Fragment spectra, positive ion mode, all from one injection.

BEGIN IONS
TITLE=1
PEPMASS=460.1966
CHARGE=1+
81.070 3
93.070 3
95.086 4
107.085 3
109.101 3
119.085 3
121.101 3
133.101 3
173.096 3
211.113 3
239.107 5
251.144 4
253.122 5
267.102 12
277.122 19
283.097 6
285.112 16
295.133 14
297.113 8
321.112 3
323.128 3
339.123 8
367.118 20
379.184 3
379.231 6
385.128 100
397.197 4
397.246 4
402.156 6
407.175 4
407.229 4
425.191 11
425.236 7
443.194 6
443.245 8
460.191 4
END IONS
Ion C24H30NO8+, likely [M+NH4]+ of C24H26O8; structure open. Estimated probability 0.98. Eluted at 8.7 min.
Structure candidates for C24H26O8 [M+NH4]+, most likely first: berkeleyacetal C, CC1OC2OC(=O)C3(C)CC4C5(CO5)C5=CC(=O)OC(C)(C)C5=CC(=O)C4(C)C(C1=O)C23: 10%; none of these: 90%
Peaks: 402.156: C21H24NO7+; 385.128: C21H21O7+; 367.118: C21H19O6+; 339.123: C20H19O5+; 295.133: C19H19O3+; 285.112: C17H17O4+; 283.097: C17H15O4+; 277.122: C19H17O2+; 267.102: C17H15O3+; 253.122: C17H17O2+; 239.107: C16H15O2+; 95.086: C7H11+

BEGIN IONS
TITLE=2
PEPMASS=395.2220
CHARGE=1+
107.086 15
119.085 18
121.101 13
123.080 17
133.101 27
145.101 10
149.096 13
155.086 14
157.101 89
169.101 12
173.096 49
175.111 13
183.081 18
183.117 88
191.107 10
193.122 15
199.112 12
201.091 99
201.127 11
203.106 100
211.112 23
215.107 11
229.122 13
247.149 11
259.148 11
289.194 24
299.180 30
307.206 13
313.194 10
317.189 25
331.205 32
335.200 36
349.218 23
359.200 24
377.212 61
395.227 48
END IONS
Ion formula C25H31O4+; adduct and structure open. Estimated probability 0.99. Eluted at 8.6 min.
Peaks: 377.212: C25H29O3+; 359.200: C25H27O2+; 335.200: C23H27O2+; 331.205: C24H27O+; 317.189: C23H25O+; 313.194: C24H25+; 307.206: C22H27O+; 299.180: C23H23+; 289.194: C22H25+; 259.148: C20H19+; 247.149: C19H19+; 229.122: C15H17O2+; 215.107: C14H15O2+; 211.112: C15H15O+; 203.106: C13H15O2+; 201.127: C14H17O+; 201.091: C13H13O2+; 199.112: C14H15O+; 193.122: C12H17O2+; 191.107: C12H15O2+; 183.117: C14H15+; 183.081: C13H11O+; 175.111: C12H15O+; 173.096: C12H13O+; 169.101: C13H13+; 157.101: C12H13+; 155.086: C12H11+; 149.096: C10H13O+; 145.101: C11H13+; 133.101: C10H13+; 123.080: C8H11O+; 121.101: C9H13+; 119.085: C9H11+; 107.086: C8H11+

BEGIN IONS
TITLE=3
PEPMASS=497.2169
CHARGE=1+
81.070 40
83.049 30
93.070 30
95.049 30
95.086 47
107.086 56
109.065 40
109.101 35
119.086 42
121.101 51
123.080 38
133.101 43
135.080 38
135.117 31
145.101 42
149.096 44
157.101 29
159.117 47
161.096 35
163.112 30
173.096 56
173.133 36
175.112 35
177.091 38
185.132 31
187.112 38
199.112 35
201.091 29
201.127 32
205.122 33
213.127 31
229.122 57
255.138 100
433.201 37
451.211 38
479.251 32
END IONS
The ion is best explained as C28H33O8+. Eluted at 8.7 min.
Peaks: 451.211: C27H31O6+; 433.201: C27H29O5+; 255.138: C17H19O2+; 229.122: C15H17O2+; 213.127: C15H17O+; 205.122: C13H17O2+; 201.127: C14H17O+; 201.091: C13H13O2+; 199.112: C14H15O+; 187.112: C13H15O+; 185.132: C14H17+; 177.091: C11H13O2+; 175.112: C12H15O+; 173.133: C13H17+; 173.096: C12H13O+; 163.112: C11H15O+; 161.096: C11H13O+; 159.117: C12H15+; 157.101: C12H13+; 149.096: C10H13O+; 145.101: C11H13+; 135.117: C10H15+; 135.080: C9H11O+; 133.101: C10H13+; 123.080: C8H11O+; 121.101: C9H13+; 119.086: C9H11+; 109.101: C8H13+; 109.065: C7H9O+; 107.086: C8H11+; 95.086: C7H11+; 95.049: C6H7O+; 93.070: C7H9+; 83.049: C5H7O+; 81.070: C6H9+

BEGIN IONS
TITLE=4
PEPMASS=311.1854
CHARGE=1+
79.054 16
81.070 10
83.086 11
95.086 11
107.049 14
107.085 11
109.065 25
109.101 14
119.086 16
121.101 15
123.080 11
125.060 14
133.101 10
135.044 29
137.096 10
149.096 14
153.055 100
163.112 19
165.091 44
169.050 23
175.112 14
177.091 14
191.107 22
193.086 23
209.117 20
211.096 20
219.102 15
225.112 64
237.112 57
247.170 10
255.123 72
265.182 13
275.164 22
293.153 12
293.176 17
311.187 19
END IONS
Ion formula C17H27O5+; adduct and structure open. Estimated probability 0.99. Eluted at 8.7 min.
Peaks: 311.187: C17H27O5+ precursor; 275.164: C17H23O3+; 255.123: C13H19O5+; 247.170: C16H23O2+; 237.112: C13H17O4+; 225.112: C12H17O4+; 211.096: C11H15O4+; 209.117: C12H17O3+; 193.086: C11H13O3+; 191.107: C12H15O2+; 177.091: C11H13O2+; 175.112: C12H15O+; 169.050: C8H9O4+; 165.091: C10H13O2+; 163.112: C11H15O+; 153.055: C8H9O3+; 149.096: C10H13O+; 137.096: C9H13O+; 135.044: C8H7O2+; 133.101: C10H13+; 125.060: C7H9O2+; 123.080: C8H11O+; 121.101: C9H13+; 119.086: C9H11+; 109.101: C8H13+; 109.065: C7H9O+; 107.085: C8H11+; 107.049: C7H7O+; 95.086: C7H11+; 83.086: C6H11+; 81.070: C6H9+; 79.054: C6H7+

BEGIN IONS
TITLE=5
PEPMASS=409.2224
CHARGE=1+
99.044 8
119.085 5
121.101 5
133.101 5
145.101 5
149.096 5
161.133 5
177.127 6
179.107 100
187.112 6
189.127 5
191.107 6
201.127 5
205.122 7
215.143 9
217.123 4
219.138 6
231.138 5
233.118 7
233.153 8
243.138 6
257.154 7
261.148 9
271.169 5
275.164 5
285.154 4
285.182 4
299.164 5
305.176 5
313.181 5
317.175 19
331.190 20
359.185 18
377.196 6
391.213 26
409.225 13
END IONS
Ion formula C22H33O7+; adduct and structure open. Estimated probability 0.93. Eluted at 8.7 min.
Peaks: 409.225: C22H33O7+ precursor; 377.196: C21H29O6+; 359.185: C21H27O5+; 331.190: C20H27O4+; 317.175: C19H25O4+; 313.181: C20H25O3+; 299.164: C19H23O3+; 275.164: C17H23O3+; 271.169: C18H23O2+; 261.148: C16H21O3+; 257.154: C17H21O2+; 243.138: C16H19O2+; 233.153: C15H21O2+; 233.118: C14H17O3+; 231.138: C15H19O2+; 219.138: C14H19O2+; 217.123: C14H17O2+; 215.143: C15H19O+; 205.122: C13H17O2+; 201.127: C14H17O+; 191.107: C12H15O2+; 189.127: C13H17O+; 187.112: C13H15O+; 179.107: C11H15O2+; 177.127: C12H17O+; 161.133: C12H17+; 149.096: C10H13O+; 145.101: C11H13+; 133.101: C10H13+; 121.101: C9H13+; 119.085: C9H11+; 99.044: C5H7O2+

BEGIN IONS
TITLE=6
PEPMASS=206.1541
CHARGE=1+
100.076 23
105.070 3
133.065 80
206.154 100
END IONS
Ion C13H20NO+, likely [M+H]+ of C13H19NO; structure open. Class: Benzene and substituted derivatives. Estimated probability 0.99. Eluted at 8.5 min.
Peaks: 206.154: C13H20NO+ precursor; 133.065: C9H9O+; 105.070: C8H9+; 100.076: C5H10NO+

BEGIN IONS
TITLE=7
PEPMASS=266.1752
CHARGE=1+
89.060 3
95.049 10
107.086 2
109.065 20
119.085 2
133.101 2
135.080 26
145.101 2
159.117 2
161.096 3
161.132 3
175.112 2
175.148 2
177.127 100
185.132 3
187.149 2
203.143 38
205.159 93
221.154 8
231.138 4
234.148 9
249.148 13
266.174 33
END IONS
Ion C15H24NO3+, likely [M+NH4]+ of C15H20O3; structure open. Estimated probability 0.83. Eluted at 8.7 min.
Peaks: 266.174: C15H24NO3+ precursor; 249.148: C15H21O3+; 234.148: C14H20NO2+; 221.154: C14H21O2+; 205.159: C14H21O+; 203.143: C14H19O+; 177.127: C12H17O+; 135.080: C9H11O+; 109.065: C7H9O+; 95.049: C6H7O+

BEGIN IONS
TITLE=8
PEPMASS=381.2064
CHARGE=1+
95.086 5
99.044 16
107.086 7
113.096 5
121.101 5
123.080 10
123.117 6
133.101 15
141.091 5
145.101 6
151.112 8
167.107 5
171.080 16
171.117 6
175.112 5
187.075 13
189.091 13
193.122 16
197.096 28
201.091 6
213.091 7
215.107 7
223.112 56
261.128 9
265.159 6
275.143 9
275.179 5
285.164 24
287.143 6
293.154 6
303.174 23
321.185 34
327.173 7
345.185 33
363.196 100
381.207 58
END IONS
Ion formula C24H29O4+; adduct and structure open. Estimated probability 0.98. Eluted at 8.5 min.
Peaks: 381.207: C24H29O4+ precursor; 363.196: C24H27O3+; 345.185: C24H25O2+; 327.173: C24H23O+; 321.185: C22H25O2+; 303.174: C22H23O+; 293.154: C20H21O2+; 287.143: C21H19O+; 285.164: C22H21+; 275.179: C21H23+; 275.143: C20H19O+; 265.159: C19H21O+; 261.128: C19H17O+; 223.112: C16H15O+; 215.107: C14H15O2+; 213.091: C14H13O2+; 201.091: C13H13O2+; 197.096: C14H13O+; 193.122: C12H17O2+; 189.091: C12H13O2+; 187.075: C12H11O2+; 175.112: C12H15O+; 171.117: C13H15+; 171.080: C12H11O+; 167.107: C10H15O2+; 151.112: C10H15O+; 145.101: C11H13+; 141.091: C8H13O2+; 133.101: C10H13+; 123.117: C9H15+; 123.080: C8H11O+; 121.101: C9H13+; 113.096: C7H13O+; 107.086: C8H11+; 99.044: C5H7O2+; 95.086: C7H11+

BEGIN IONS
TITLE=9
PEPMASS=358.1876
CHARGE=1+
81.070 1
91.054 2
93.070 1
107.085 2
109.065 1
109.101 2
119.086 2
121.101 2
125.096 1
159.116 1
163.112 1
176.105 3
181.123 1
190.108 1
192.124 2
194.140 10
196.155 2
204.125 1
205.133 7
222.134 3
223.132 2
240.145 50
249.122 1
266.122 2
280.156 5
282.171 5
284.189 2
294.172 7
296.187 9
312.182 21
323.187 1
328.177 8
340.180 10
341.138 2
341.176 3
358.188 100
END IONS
Ion C18H24N5O3+, likely [M+H]+ of C18H23N5O3; structure open. Estimated probability 0.76. Eluted at 8.6 min.
Peaks: 358.188: C18H24N5O3+ precursor; 328.177: C17H22N5O2+; 312.182: C17H22N5O+; 296.187: C17H22N5+; 294.172: C17H20N5+; 282.171: C16H20N5+; 280.156: C16H18N5+; 240.145: C10H18N5O2+; 222.134: C10H16N5O+; 205.133: C12H17N2O+; 194.140: C9H16N5+; 91.054: C7H7+

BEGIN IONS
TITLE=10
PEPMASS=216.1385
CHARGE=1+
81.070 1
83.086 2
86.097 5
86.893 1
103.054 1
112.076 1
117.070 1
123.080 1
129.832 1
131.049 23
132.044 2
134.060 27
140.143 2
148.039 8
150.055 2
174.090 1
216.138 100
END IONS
Ion C14H18NO+, likely [M+H]+ of C14H17NO; structure open. Estimated probability 0.91. Eluted at 8.6 min.
Structure candidates for C14H17NO [M+H]+, most likely first: N-Cinnamoylpiperidine, O=C(C=Cc1ccccc1)N1CCCCC1: 46%; none of these: 54%
Peaks: 216.138: C14H18NO+ precursor; 174.090: C11H12NO+; 134.060: C8H8NO+; 132.044: C8H6NO+; 131.049: C9H7O+; 112.076: C6H10NO+; 103.054: C8H7+; 86.097: C5H12N+; 83.086: C6H11+; 81.070: C6H9+

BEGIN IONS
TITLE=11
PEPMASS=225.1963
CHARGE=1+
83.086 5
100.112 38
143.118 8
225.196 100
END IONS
[M+H]+ of C13H24N2O: Dicyclohexylurea, O=C(NC1CCCCC1)NC1CCCCC1. Class: Organic carbonic acids and derivatives. Estimated probability 0.98. Eluted at 8.5 min.
Structure candidates for C13H24N2O [M+H]+, most likely first: Dicyclohexylurea, O=C(NC1CCCCC1)NC1CCCCC1: 98%; none of these: 2%
Peaks: 225.196: C13H25N2O+ precursor; 143.118: C7H15N2O+; 100.112: C6H14N+; 83.086: C6H11+

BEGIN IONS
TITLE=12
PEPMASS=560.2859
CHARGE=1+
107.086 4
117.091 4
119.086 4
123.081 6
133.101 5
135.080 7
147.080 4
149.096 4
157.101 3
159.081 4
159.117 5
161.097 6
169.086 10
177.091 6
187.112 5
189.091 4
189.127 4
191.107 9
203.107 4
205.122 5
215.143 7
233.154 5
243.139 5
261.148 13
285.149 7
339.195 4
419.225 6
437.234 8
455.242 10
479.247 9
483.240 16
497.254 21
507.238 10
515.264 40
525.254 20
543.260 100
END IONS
Ion C30H42NO9+, likely [M+NH4]+ of C30H38O9; structure open. Estimated probability 0.97. Eluted at 8.5 min.
Peaks: 543.260: C30H39O9+; 515.264: C29H39O8+; 507.238: C30H35O7+; 497.254: C29H37O7+; 455.242: C27H35O6+; 339.195: C22H27O3+; 285.149: C18H21O3+; 261.148: C16H21O3+; 243.139: C16H19O2+; 233.154: C15H21O2+; 215.143: C15H19O+; 205.122: C13H17O2+; 203.107: C13H15O2+; 191.107: C12H15O2+; 189.091: C12H13O2+; 187.112: C13H15O+; 177.091: C11H13O2+; 169.086: C9H13O3+; 161.097: C11H13O+; 159.117: C12H15+; 159.081: C11H11O+; 149.096: C10H13O+; 135.080: C9H11O+; 133.101: C10H13+; 123.081: C8H11O+; 117.091: C6H13O2+; 107.086: C8H11+

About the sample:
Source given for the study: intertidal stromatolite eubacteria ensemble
MS platform: Q Exactive
Study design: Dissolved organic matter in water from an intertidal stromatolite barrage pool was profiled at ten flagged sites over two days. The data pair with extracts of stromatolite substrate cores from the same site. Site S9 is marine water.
Run details: site: S1; setting: stromatolite barrage pool; method: C18 reverse phase, positive ESI, Q Exactive; extract: methanol (100%); material: pool water (dissolved organic matter)
Data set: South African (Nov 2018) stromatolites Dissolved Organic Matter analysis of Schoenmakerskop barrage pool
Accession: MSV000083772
